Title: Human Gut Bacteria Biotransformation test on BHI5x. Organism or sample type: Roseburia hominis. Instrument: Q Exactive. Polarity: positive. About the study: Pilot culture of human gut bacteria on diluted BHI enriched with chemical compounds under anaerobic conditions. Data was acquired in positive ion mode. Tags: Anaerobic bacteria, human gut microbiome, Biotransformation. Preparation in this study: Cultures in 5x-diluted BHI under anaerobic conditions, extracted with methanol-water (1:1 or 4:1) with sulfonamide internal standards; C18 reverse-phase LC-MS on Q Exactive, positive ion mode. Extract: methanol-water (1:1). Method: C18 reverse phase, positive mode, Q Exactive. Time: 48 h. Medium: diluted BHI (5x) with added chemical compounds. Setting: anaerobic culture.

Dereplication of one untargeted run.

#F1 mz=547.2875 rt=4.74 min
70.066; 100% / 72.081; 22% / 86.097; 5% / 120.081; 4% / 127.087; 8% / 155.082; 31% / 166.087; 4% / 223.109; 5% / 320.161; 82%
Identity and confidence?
C26H39N6O7+; most likely C26H38N6O7 as [M+H]+. No structure assigned. Estimated probability 0.99.

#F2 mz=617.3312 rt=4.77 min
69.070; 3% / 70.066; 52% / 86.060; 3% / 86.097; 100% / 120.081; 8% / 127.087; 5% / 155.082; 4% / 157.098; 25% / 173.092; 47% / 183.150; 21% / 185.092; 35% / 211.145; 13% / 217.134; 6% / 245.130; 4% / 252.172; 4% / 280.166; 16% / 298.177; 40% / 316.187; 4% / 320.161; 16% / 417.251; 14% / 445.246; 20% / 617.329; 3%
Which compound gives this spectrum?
C30H45N6O8+; most likely C30H44N6O8 as [M+H]+. No structure assigned. Likely class: Polypeptides. Estimated probability 0.99.
Candidates for C30H44N6O8 [M+H]+, with the chance of each: CCC(C)C(NC(=O)C1CCCN1C(=O)C(N)CO)C(=O)NC(Cc1ccccc1)C(=O)N1CCCC1C(=O)NCC(=O)O (in silico) 0.22; not listed 0.78

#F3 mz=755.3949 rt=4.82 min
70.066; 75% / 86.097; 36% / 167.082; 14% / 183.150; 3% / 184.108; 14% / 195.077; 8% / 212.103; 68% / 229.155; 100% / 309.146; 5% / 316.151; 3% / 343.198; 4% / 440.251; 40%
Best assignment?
C33H55N8O12+; most likely C33H54N8O12 as [M+H]+. No structure assigned. Estimated probability 0.95.

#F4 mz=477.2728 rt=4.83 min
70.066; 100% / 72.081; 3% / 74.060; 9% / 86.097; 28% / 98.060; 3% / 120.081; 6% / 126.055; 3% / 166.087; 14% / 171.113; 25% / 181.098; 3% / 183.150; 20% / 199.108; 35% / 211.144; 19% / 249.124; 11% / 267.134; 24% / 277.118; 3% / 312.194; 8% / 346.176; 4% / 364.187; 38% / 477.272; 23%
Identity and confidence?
C24H37N4O6+; most likely C24H36N4O6 as [M+H]+. No structure assigned. Likely class: Polypeptides. Estimated probability 0.99.
Candidates for C24H36N4O6 [M+H]+, with the chance of each: CCC(C)C(N)C(=O)N1CCCC1C(=O)NC(C(=O)NC(Cc1ccccc1)C(=O)O)C(C)O (in silico) 0.21; not listed 0.79

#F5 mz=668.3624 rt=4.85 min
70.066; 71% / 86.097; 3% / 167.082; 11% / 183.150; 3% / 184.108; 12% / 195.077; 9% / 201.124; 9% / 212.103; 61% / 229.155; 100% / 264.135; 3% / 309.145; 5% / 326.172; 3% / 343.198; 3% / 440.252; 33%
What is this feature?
C30H50N7O10+; most likely C30H49N7O10 as [M+H]+. No structure assigned. Estimated probability 1.00.

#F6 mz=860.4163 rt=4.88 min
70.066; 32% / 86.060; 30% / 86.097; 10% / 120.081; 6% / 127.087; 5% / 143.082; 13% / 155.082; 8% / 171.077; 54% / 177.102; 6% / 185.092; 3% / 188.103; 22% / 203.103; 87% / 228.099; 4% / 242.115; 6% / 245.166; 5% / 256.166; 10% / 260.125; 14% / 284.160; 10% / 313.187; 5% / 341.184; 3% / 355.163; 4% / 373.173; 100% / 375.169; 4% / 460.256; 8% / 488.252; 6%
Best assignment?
C39H58N9O13+; most likely C39H57N9O13 as [M+H]+. No structure assigned. Likely class: Polypeptides. Estimated probability 0.95.

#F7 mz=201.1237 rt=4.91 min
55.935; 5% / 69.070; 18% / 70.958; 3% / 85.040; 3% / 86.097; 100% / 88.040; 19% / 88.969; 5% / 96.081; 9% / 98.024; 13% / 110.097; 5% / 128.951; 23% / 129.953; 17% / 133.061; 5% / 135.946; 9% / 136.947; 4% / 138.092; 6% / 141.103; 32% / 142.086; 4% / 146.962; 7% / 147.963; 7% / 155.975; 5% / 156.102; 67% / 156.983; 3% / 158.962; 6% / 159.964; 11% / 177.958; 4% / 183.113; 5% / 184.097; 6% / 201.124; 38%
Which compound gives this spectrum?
Best ion formula, uncertain: C9H17N2O3+. Estimated probability 0.82.

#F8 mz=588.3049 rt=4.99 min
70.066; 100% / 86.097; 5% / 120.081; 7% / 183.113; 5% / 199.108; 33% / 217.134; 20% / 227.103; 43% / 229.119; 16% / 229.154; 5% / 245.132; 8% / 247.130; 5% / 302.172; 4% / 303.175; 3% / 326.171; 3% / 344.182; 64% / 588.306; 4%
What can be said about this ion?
C29H42N5O8+; most likely C29H41N5O8 as [M+H]+. No structure assigned. Likely class: Polypeptides. Estimated probability 0.94.
Candidates for C29H41N5O8 [M+H]+, with the chance of each: CC(C)C(NC(=O)C(CCC(=O)O)NC(=O)C1CCCN1C(=O)C(Cc1ccccc1)NC(=O)C1CCCN1)C(=O)O (in silico) 0.17; CC(C)C(NC(=O)C(CCC(=O)O)NC(=O)C1CCCN1C(=O)C1CCCN1C(=O)C(N)Cc1ccccc1)C(=O)O (in silico) 0.05; not listed 0.78
